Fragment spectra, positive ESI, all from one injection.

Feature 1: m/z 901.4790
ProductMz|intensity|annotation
85.0289|0.44|C4H5O2+
97.0287|0.09|C5H5O2+
104.0887|0.06|
109.0648|0.10|C7H9O+
115.0756|0.12|C6H11O2+
127.0391|0.23|C6H7O3+
145.0497|0.32|C6H9O4+
147.1162|0.06|C11H15+
157.1007|0.09|C12H13+
167.1063|0.08|C10H15O2+
206.8144|0.07|
253.1946|1.00|C19H25+
271.2062|0.40|C19H27O+
283.2434|0.06|
296.2649|0.06|
355.2367|0.07|
397.3091|0.08|C27H41O2+
410.5055|0.07|
415.3215|0.11|C27H43O3+
424.6987|0.06|
429.9347|0.06|
447.3780|0.06|
457.6991|0.06|
547.6645|0.06|
701.5626|0.06|
739.4233|0.13|C39H63O13+
764.6854|0.06|
885.8438|0.07|
Composition C45H73O18+; not identified further. Likely class: Steroids and steroid derivatives. Estimated probability 0.97. Observed at 4.9 min.

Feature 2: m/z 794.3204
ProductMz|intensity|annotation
74.0129|0.05|
167.0705|0.19|C9H11O3+
181.0492|0.42|C9H9O4+
181.9297|0.05|
191.0701|1.00|C11H11O3+
205.0862|0.06|C12H13O3+
219.1037|0.06|
235.0963|0.10|C13H15O4+
263.0915|0.34|C14H15O5+
357.1315|0.13|C20H21O6+
359.1500|0.24|C20H23O6+
367.7014|0.06|
371.1498|0.07|C21H23O6+
385.1288|0.17|C21H21O7+
417.1554|0.37|C22H25O8+
564.7964|0.06|
586.3096|0.07|
Likely formula C38H48O17 ([M+NH4]+, ion C38H52NO17+). Estimated probability 0.90. Observed at 5.0 min.

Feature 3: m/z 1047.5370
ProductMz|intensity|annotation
75.0448|0.06|C3H7O2+
85.0289|1.00|C4H5O2+
87.0444|0.07|C4H7O2+
97.0286|0.11|C5H5O2+
97.0648|0.09|C6H9O+
109.0653|0.12|C7H9O+
111.0445|0.11|C6H7O2+
115.0754|0.20|C6H11O2+
117.0702|0.06|C9H9+
127.0390|0.19|C6H7O3+
129.0545|0.53|C6H9O3+
145.0493|0.24|C6H9O4+
147.0649|0.27|C6H11O4+
147.1166|0.06|C11H15+
157.1007|0.10|C12H13+
167.1061|0.11|C10H15O2+
253.1948|0.94|C19H25+
255.2110|0.09|C19H27+
271.2054|0.57|C19H27O+
309.1161|0.13|C12H21O9+
397.3100|0.11|C27H41O2+
415.3203|0.23|C27H43O3+
530.6964|0.06|
559.6959|0.07|
635.8030|0.06|
645.2325|0.07|
885.4725|0.14|C41H73O20+
1024.4794|0.08|
Composition C51H83O22+; not identified further. Estimated probability 1.00. Observed at 5.0 min.

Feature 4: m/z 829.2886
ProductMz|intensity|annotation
205.0472|0.14|C9H10NaO4+
249.0709|0.05|
381.1164|0.15|
395.1313|0.14|
411.1272|0.06|
440.1429|0.11|C22H25NaO8+•
446.6930|0.07|
667.2347|0.49|C33H40NaO13+
739.2542|0.07|C36H44NaO15+
829.2890|1.00|C39H50NaO18+ precursor
Likely formula C39H50O18 ([M+Na]+, ion C39H50NaO18+). Estimated probability 0.98. Observed at 5.0 min.
Possible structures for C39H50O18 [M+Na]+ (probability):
- COc1cc(C2OCC3C(c4cc(OC)c(OC(CO)C(O)c5cc(OC)c(OC6OC(CO)C(O)C(O)C6O)c(OC)c5)c(OC)c4)OCC23)cc(OC)c1O 0.29
- COc1cc(C(O)C(CO)Oc2c(OC)cc(C3OCC4C(c5cc(OC)c(OC6OC(CO)C(O)C(O)C6O)c(OC)c5)OCC34)cc2OC)cc(OC)c1O 0.07
- COc1cc(C2OCC3C(c4cc(OC)c(OC(CO)C(O)c5ccc(OC)c(OC6OC(CO)C(O)C(O)C6O)c5OC)c(OC)c4)OCC23)cc(OC)c1O (in silico) 0.03
- other 0.61

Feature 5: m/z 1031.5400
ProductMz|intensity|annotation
83.0495|0.07|C5H7O+
85.0288|1.00|C4H5O2+
97.0286|0.06|C5H5O2+
97.0651|0.05|C6H9O+
109.0649|0.14|C7H9O+
109.1014|0.06|C8H13+
111.0442|0.11|C6H7O2+
115.0754|0.19|C6H11O2+
127.0389|0.09|C6H7O3+
129.0545|0.69|C6H9O3+
145.0493|0.07|C6H9O4+
147.0649|0.22|C6H11O4+
147.1167|0.06|C11H15+
157.1010|0.09|C12H13+
163.0598|0.06|C6H11O5+
167.1064|0.15|C10H15O2+
239.0908|0.11|C12H15O5+
253.1945|0.70|C19H25+
255.2105|0.05|C19H27+
257.1018|0.05|C12H17O6+
271.2050|0.41|C19H27O+
275.1123|0.06|C12H19O7+
283.2415|0.05|C21H31+
293.1227|0.07|C12H21O8+
397.3098|0.09|C27H41O2+
415.3197|0.13|C27H43O3+
725.3746|0.07|C37H57O14+
869.4874|0.24|C45H73O16+
Composition C51H83O21+; not identified further. Estimated probability 1.00. Observed at 5.1 min.
Possible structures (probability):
- Protodioscin, CC(CCC1(O)OC2CC3C4CC=C5CC(OC6OC(CO)C(OC7OC(C)C(O)C(O)C7O)C(O)C6OC6OC(C)C(O)C(O)C6O)CCC5(C)C4CCC3(C)C2C1C)COC1OC(CO)C(O)C(O)C1O as [M+H-H2O]+ 0.29
- Pseudoprotodioscin, CC1=C(CCC(C)COC2OC(CO)C(O)C(O)C2O)OC2CC3C4CC=C5CC(OC6OC(CO)C(OC7OC(C)C(O)C(O)C7O)C(O)C6OC6OC(C)C(O)C(O)C6O)CCC5(C)C4CCC3(C)C12 as [M+H]+ 0.06
- CC(CCC1(O)OC2CC3C4CC=C5CC(OC6OC(CO)C(O)C(OC7OC(C)C(O)C(O)C7O)C6OC6OC(C)C(O)C(O)C6O)CCC5(C)C4CCC3(C)C2C1C)COC1OC(CO)C(O)C(O)C1O as [M+H-H2O]+ 0.04
- other 0.61

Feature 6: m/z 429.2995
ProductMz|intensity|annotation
94.0329|0.03|
107.0854|0.03|
121.1013|0.08|C9H13+
122.9119|0.03|
147.1165|0.06|C11H15+
157.1011|0.15|C12H13+
159.1170|0.05|C12H15+
171.1169|0.03|
175.1117|0.05|C12H15O+
203.1551|0.03|
253.1949|0.50|C19H25+
271.2054|1.00|C19H27O+
411.2884|0.06|C27H39O3+
429.2975|0.20|C27H41O4+ precursor
Composition C27H41O4+; not identified further. Estimated probability 1.00. Observed at 5.3 min.

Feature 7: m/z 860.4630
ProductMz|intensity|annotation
85.0287|0.05|C4H5O2+
105.0183|0.06|C3H5O4+
118.0584|0.05|
127.0396|0.05|C6H7O3+
144.0025|0.04|
231.0486|0.06|C9H11O7+
255.2101|0.88|C19H27+
257.2248|0.07|C19H29+
273.2205|0.17|C19H29O+
521.2739|1.00|C28H41O9+
560.0788|0.04|
663.3749|0.11|C36H55O11+
Likely formula C42H66O17 ([M+NH4]+, ion C42H70NO17+). Estimated probability 0.96. Observed at 5.3 min.

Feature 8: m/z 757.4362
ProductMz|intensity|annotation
69.0707|0.04|
85.0290|0.16|C4H5O2+
95.0863|0.03|
97.0291|0.04|
115.0754|0.03|
127.0396|0.06|C6H7O3+
133.1017|0.05|C10H13+
135.1171|0.04|
143.0857|0.04|
145.0500|0.05|C6H9O4+
145.1013|0.02|
147.1167|0.17|C11H15+
151.1107|0.02|
159.1169|0.03|
173.1334|0.02|
181.1232|0.03|
229.1943|0.03|
243.2110|0.12|C18H27+
253.1946|0.45|C19H25+
253.2185|0.03|
271.2051|0.66|C19H27O+
283.2440|0.03|
289.2158|0.36|C19H29O2+
397.3104|0.05|C27H41O2+
415.3221|0.03|
433.2596|0.03|
451.2682|1.00|C25H39O7+
595.3828|0.45|C33H55O9+
Likely formula C39H64O14 ([M+H]+, ion C39H65O14+). Estimated probability 0.94. Observed at 5.3 min.

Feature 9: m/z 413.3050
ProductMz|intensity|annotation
55.9867|0.04|
106.9344|0.04|
109.1013|0.05|C8H13+
113.0601|0.05|C6H9O2+
121.1018|0.05|C9H13+
145.1021|0.05|
147.1169|0.17|C11H15+
159.1169|0.06|C12H15+
203.1790|0.51|C15H23+
253.1942|0.25|C19H25+
271.2048|0.50|C19H27O+
321.2233|0.08|
357.2425|0.19|C23H33O3+
377.2861|0.07|
395.2950|0.13|C27H39O2+
413.3044|1.00|C27H41O3+ precursor
Composition C27H41O3+; not identified further. Estimated probability 1.00. Observed at 5.4 min.

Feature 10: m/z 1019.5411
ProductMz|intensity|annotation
71.0497|0.09|C4H7O+
73.0289|0.03|
82.8733|0.02|
85.0288|0.33|C4H5O2+
97.0287|0.04|
109.0651|0.04|
115.0392|0.05|C5H7O3+
115.0756|0.06|C6H11O2+
127.0390|0.03|
129.0547|0.23|C6H9O3+
145.0495|0.04|
147.0651|0.09|C6H11O4+
161.1327|0.03|
167.1067|0.04|
225.0757|0.03|
255.2103|0.47|C19H27+
273.2209|1.00|C19H29O+
279.1077|0.03|
381.3142|0.03|
399.3264|0.04|C27H43O2+
417.3367|0.10|C27H45O3+
419.2795|0.05|C25H39O5+
435.2733|0.06|C25H39O6+
567.3120|0.02|
581.3374|0.03|
745.8488|0.04|
857.4885|0.07|C44H73O16+
1019.5435|0.03|C50H83O21+ precursor
Composition C50H83O21+; not identified further. Estimated probability 0.97. Observed at 5.4 min.

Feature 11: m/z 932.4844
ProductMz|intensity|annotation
69.0340|0.07|C4H5O+
71.0496|0.33|C4H7O+
83.0496|0.06|C5H7O+
85.0289|1.00|C4H5O2+
109.1014|0.06|C8H13+
111.0443|0.12|C6H7O2+
127.0390|0.08|C6H7O3+
129.0546|0.92|C6H9O3+
145.0494|0.12|C6H9O4+
147.0650|0.53|C6H11O4+
251.1790|0.16|C19H23+
253.1942|0.82|C19H25+
255.0873|0.11|C12H15O6+
269.1903|0.08|C19H25O+
271.2052|0.50|C19H27O+
283.2417|0.08|C21H31+
293.2266|0.07|C22H29+
309.1186|0.09|C12H21O9+
311.2364|0.20|C22H31O+
391.2640|0.09|C27H35O2+
409.2732|0.21|C27H37O3+
417.3005|0.09|C26H41O4+
427.2810|0.32|
445.2945|0.11|C27H41O5+
579.3120|0.31|
725.4105|0.08|C38H61O13+
735.3880|0.12|
753.4044|0.15|C39H61O14+
Composition C45H74NO19+; not identified further. Estimated probability 0.99. Observed at 5.5 min.

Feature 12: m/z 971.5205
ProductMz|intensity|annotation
83.0496|0.16|C5H7O+
85.0290|0.27|C4H5O2+
88.9049|0.03|
91.0400|0.04|
111.0442|0.19|C6H7O2+
127.0392|0.09|C6H7O3+
129.0545|0.10|C6H9O3+
145.0491|0.03|
157.1002|0.03|
163.0611|0.04|
171.0650|1.00|C8H11O4+
231.0861|0.14|C10H15O6+
251.1783|0.05|C19H23+
253.1943|0.11|C19H25+
271.2054|0.10|C19H27O+
363.3034|0.27|C27H39+
381.3145|0.32|C27H41O+
399.3253|0.06|C27H43O2+
520.2351|0.04|
625.6996|0.04|
667.5852|0.04|
745.7625|0.05|
745.8899|0.05|
Composition C49H79O19+; not identified further. Estimated probability 0.96. Observed at 5.9 min.

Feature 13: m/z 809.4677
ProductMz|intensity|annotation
58.9651|0.03|
83.0496|0.23|C5H7O+
85.0289|0.47|C4H5O2+
94.0331|0.03|
95.0860|0.04|C7H11+
111.0445|0.23|C6H7O2+
111.8522|0.03|
127.0390|0.06|C6H7O3+
129.0553|0.13|C6H9O3+
157.1022|0.05|
159.1168|0.05|C12H15+
161.1340|0.04|
171.0650|1.00|C8H11O4+
231.0867|0.12|C10H15O6+
253.1962|0.10|
269.1922|0.04|
271.2072|0.07|
330.7237|0.04|
363.3039|0.20|C27H39+
381.3143|0.29|C27H41O+
399.3250|0.06|C27H43O2+
569.0582|0.04|
614.4196|0.03|
673.7406|0.04|
Composition C43H69O14+; not identified further. Likely class: Steroids and steroid derivatives. Estimated probability 0.95. Observed at 5.9 min.

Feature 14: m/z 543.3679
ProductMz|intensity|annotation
69.0344|0.05|C4H5O+
81.0705|0.10|C6H9+
84.8950|0.05|
85.0292|0.16|C4H5O2+
95.0861|0.08|C7H11+
99.1113|0.06|
109.1014|0.06|C8H13+
127.0390|0.10|C6H7O3+
133.1015|0.07|C10H13+
142.9422|0.05|
145.0504|0.07|
154.0224|0.06|
155.0866|0.06|
157.1017|0.14|C12H13+
159.1178|0.12|
185.1334|0.07|
203.1792|0.06|C15H23+
209.1330|0.06|C16H17+
211.1489|0.07|C16H19+
251.1794|0.15|C19H23+
253.1947|0.08|C19H25+
269.1900|0.10|C19H25O+
297.2577|0.06|C22H33+
363.3039|1.00|C27H39+
381.3140|0.49|C27H41O+
415.2465|0.07|C25H35O5+
525.3580|0.12|C33H49O5+
543.3687|0.27|C33H51O6+ precursor
Composition C33H51O6+; not identified further. Estimated probability 0.99. Observed at 5.9 min.

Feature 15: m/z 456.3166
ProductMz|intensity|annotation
59.0499|0.45|C3H7O+
103.0757|0.12|C5H11O2+
117.0911|0.08|C6H13O2+
131.0702|1.00|C6H11O3+
201.9865|0.03|
337.6832|0.05|
338.6692|0.03|
379.9006|0.03|
402.3619|0.03|
439.2924|0.04|
Likely formula C21H42O9 ([M+NH4]+, ion C21H46NO9+). Estimated probability 0.98. Observed at 6.3 min.
Possible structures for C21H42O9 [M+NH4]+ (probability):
- CC(O)COC(C)COC(C)COC(C)COC(C)COC(C)COC(C)C(=O)O (in silico) 0.15
- CC(O)COC(C)COC(C)COC(C)COC(C)COC(C)COCCC(=O)O 0.05
- other 0.80

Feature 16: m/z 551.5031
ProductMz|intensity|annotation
57.0706|0.43|C4H9+
66.0433|0.04|
67.0549|0.10|C5H7+
69.0705|0.11|C5H9+
71.0861|0.41|C5H11+
81.0704|0.19|C6H9+
83.0862|0.20|C6H11+
85.1016|0.26|C6H13+
95.0859|0.29|C7H11+
97.1016|0.16|C7H13+
109.1013|0.23|C8H13+
111.1166|0.05|C8H15+
123.1170|0.13|C9H15+
125.1327|0.06|C9H17+
137.1318|0.08|C10H17+
239.2372|0.18|C16H31O+
455.0664|0.05|
551.5021|1.00|C35H67O4+ precursor
Composition C35H67O4+; not identified further. Estimated probability 1.00. Observed at 7.6 min.

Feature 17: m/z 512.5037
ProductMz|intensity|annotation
57.9557|0.01|
87.9175|0.01|
88.0762|0.02|C4H10NO+
102.0918|0.01|
202.9409|0.01|
216.0214|0.01|
218.0152|0.01|
228.0554|0.01|
228.2322|0.04|C14H30NO+
242.9832|0.01|
256.2631|0.44|C16H34NO+
274.2740|0.02|C16H36NO2+
283.2628|0.35|C18H35O2+
311.1765|0.01|
311.2943|0.04|C20H39O2+
413.3405|0.01|
512.5033|1.00|C32H66NO3+ precursor
Composition C32H66NO3+; not identified further. Estimated probability 0.99. Observed at 8.2 min.

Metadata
Source: Cordyline fruticosa
MS platform: Orbitrap Fusion
Sample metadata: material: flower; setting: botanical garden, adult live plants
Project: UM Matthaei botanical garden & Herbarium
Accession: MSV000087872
